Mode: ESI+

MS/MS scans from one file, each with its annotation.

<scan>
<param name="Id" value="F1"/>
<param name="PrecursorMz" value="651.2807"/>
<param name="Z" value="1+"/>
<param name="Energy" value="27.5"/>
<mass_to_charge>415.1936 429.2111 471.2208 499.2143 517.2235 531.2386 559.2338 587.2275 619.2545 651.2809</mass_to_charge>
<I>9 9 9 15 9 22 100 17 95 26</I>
<ann>"" "" "" "" "" "" "C34H31N4O4+" "C35H31N4O5+" "C36H35N4O6+" "precursor"</ann>
</scan>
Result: C37H39N4O7+; most likely C37H38N4O7 as [M+H]+. No structure assigned.
Ranked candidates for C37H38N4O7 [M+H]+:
0.13 Petasiphyll A, C=Cc1c(C)c2cc3nc(c4c5[nH]c(cc6nc(cc1[nH]2)C(C=O)=C6CC)c(C)c5C(=O)C4(OC)C(=O)OC)C(CCC(=O)OC)C3C
0.05 C=Cc1c(C)c2cc3nc(c(C(=O)C(=O)OC)c4nc(cc5[nH]c(cc1[nH]2)c(C)c5CC)C(C)=C4C(=O)OC)C(CCC(=O)OC)=C3C (in silico)
0.82 none of these

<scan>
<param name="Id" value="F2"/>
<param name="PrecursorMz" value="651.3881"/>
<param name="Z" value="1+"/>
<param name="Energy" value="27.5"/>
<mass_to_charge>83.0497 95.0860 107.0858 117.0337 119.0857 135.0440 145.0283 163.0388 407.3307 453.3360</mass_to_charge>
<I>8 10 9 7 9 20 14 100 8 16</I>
<ann>"C5H7O+" "C7H11+" "C8H11+" "C8H5O+" "C9H11+" "C8H7O2+" "C9H5O2+" "C9H7O3+" "C29H43O+" "C30H45O3+"</ann>
</scan>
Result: C39H55O8+; most likely C39H54O8 as [M+H]+. No structure assigned.

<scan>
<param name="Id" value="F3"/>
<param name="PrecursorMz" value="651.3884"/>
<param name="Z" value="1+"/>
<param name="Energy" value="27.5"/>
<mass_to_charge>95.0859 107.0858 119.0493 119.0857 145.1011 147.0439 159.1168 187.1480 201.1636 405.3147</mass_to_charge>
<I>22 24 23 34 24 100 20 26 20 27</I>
<ann>"C7H11+" "C8H11+" "C8H7O+" "C9H11+" "C11H13+" "C9H7O2+" "C12H15+" "C14H19+" "C15H21+" "C29H41O+"</ann>
</scan>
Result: C39H55O8+; most likely C39H54O8 as [M+H]+. No structure assigned.

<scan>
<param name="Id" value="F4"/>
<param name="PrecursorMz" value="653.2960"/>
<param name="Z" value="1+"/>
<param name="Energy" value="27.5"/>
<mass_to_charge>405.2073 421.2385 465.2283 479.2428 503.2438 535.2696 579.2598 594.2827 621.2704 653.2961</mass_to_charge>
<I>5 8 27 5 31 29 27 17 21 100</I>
<ann>"" "" "" "" "" "" "C34H35N4O5+" "C35H38N4O5+•" "C36H37N4O6+" "precursor"</ann>
</scan>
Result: C37H41N4O7+; most likely C37H40N4O7 as [M+H]+. No structure assigned.
Ranked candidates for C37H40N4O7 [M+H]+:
0.30 C=Cc1c(C)c2cc3nc(c4c5nc(cc6[nH]c(cc1[nH]2)c(C)c6CC)C(C)=C5C(=O)OC4(OC)C(=O)OC)C(CCC(=O)OC)C3C
0.24 C=Cc1c2[nH]c(c1C)C=C1N=C(C(=C(O)C(=O)OC)C3=NC(=CC4=NC(=C2)C(C)=C4CC)C(C)=C3C(=O)OC)C(CCC(=O)OC)C1C
0.03 CCC1=C(C=O)c2cc3[nH]c(cc4nc(c5c6[nH]c(cc1n2)c(C)c6C(=O)C5(OC)C(=O)OC)C(CCC(=O)OC)C4C)c(C)c3CC (in silico)
0.43 none of these

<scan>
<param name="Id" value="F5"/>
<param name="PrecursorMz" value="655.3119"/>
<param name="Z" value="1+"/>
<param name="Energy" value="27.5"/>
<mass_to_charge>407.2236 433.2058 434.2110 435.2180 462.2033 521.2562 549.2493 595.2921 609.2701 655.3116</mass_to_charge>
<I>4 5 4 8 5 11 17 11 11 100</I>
<ann>"C27H27N4+" "" "C30H28NO2+" "" "C26H28N3O5+" "" "C33H33N4O4+" "C35H39N4O5+" "C35H37N4O6+" "precursor"</ann>
</scan>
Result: C37H43N4O7+; most likely C37H42N4O7 as [M+H]+. No structure assigned. Likely class: Tetrapyrroles and derivatives.

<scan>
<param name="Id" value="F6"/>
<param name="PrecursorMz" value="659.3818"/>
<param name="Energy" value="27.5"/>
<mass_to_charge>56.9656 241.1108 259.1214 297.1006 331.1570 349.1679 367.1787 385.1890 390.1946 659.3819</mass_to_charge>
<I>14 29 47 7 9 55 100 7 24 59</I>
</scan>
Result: No confident match or formula.

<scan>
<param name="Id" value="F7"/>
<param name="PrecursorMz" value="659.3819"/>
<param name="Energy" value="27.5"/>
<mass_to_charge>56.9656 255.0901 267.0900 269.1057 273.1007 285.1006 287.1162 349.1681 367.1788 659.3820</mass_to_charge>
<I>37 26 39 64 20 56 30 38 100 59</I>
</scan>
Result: No confident match or formula.

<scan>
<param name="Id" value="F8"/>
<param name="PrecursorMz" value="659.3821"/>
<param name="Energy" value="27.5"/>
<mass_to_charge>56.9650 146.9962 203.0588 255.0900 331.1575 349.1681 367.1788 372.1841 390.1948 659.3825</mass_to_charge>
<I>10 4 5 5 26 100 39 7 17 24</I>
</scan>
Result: No confident match or formula.

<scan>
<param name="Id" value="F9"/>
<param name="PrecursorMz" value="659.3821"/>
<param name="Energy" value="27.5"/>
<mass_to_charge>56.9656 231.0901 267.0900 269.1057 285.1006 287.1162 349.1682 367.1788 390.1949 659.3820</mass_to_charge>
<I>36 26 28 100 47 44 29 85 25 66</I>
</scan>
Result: Unassigned.

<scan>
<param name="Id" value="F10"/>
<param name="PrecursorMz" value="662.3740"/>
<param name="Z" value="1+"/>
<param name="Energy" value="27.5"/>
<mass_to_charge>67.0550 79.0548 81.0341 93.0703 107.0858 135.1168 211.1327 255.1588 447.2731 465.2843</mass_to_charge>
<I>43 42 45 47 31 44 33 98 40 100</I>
<ann>"C5H7+" "C6H7+" "C5H5O+" "C7H9+" "C8H11+" "C10H15+" "C12H19O3+" "C14H23O4+" "" "C26H41O7+"</ann>
</scan>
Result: C32H56NO13+; most likely C32H52O13 as [M+NH4]+. No structure assigned.

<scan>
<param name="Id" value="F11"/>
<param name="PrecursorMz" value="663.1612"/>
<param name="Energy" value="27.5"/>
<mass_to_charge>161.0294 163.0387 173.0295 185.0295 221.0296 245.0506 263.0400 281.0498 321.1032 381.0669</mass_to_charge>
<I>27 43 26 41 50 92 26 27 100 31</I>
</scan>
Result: Unknown.

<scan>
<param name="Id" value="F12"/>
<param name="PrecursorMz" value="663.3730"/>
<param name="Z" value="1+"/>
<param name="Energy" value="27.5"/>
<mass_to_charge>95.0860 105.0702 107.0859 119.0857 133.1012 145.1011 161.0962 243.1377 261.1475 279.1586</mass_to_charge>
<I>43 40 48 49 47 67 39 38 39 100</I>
<ann>"C7H11+" "C8H9+" "C8H11+" "C9H11+" "C10H13+" "C11H13+" "C11H13O+" "C16H19O2+" "" "C16H23O4+"</ann>
</scan>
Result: Ion formula C36H55O11+; adduct and structure open.
